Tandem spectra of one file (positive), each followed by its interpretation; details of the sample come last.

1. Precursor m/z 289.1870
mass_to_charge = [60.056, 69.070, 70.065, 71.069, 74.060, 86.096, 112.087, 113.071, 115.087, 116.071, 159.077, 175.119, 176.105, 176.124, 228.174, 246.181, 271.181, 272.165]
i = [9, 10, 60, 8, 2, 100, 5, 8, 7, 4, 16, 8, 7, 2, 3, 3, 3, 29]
Likely formula C12H24N4O4 ([M+H]+, ion C12H25N4O4+). Likely class: Carboxylic acids and derivatives. tR 67 s.
Possible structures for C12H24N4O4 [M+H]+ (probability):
  CC(C)CC(N)C(=O)NC(CCCNC(N)=O)C(=O)O (in silico) (0.16)
  something else (0.84)

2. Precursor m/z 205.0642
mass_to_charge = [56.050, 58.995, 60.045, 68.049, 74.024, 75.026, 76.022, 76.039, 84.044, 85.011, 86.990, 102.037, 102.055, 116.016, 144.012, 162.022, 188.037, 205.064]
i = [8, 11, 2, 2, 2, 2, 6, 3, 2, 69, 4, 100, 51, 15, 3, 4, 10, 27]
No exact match. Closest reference: Cys-gly, NC(CS)C(O)=NCC(=O)O ([M+H]+ 179.0485), shifted by +26.0157 (+C2H2). That gives C7H12N2O3S ([M+H]+). The formula is firmer than the structure. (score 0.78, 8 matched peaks). tR 67 s.

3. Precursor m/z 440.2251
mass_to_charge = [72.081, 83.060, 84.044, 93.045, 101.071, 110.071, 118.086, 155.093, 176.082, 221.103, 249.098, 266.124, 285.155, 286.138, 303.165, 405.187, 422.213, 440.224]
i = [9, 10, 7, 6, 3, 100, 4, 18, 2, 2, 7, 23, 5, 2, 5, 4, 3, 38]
Likely formula C18H29N7O6 ([M+H]+, ion C18H30N7O6+). Likely class: Polypeptides. tR 64 s.
Possible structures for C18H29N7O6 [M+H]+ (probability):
  CC(C)C(NC(=O)CNC(=O)C(CCC(N)=O)NC(=O)C(N)Cc1cnc[nH]1)C(=O)O (in silico) (0.22)
  something else (0.78)

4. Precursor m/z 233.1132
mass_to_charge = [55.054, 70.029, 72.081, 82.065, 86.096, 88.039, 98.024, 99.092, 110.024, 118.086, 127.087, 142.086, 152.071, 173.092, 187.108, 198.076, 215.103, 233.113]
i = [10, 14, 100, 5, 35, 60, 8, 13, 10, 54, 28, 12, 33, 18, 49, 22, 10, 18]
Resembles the [M+H]+ spectrum of aspartylleucine (CC(C)CC(NC(=O)C(N)CC(=O)O)C(=O)O, m/z 247.1288); the precursor differs by -CH2. Likely C9H16N2O5, observed as [M+H]+. Most simply one CH2 fewer (demethylated form or lower homolog), position undetermined. Treat the relationship as a lead only. tR 67 s.

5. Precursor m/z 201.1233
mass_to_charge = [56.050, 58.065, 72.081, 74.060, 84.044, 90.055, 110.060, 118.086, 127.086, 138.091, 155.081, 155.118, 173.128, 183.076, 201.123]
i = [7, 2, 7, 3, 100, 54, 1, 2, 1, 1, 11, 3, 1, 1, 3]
Composition C9H17N2O3+; not identified further. Likely class: Carboxylic acids and derivatives. tR 68 s.

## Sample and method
Sample origin: Homo sapiens
Instrument: Q Exactive
Run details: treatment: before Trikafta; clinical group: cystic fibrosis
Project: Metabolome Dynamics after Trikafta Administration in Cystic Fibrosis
Tags: Cystic fibrosis, TRIKAFTA
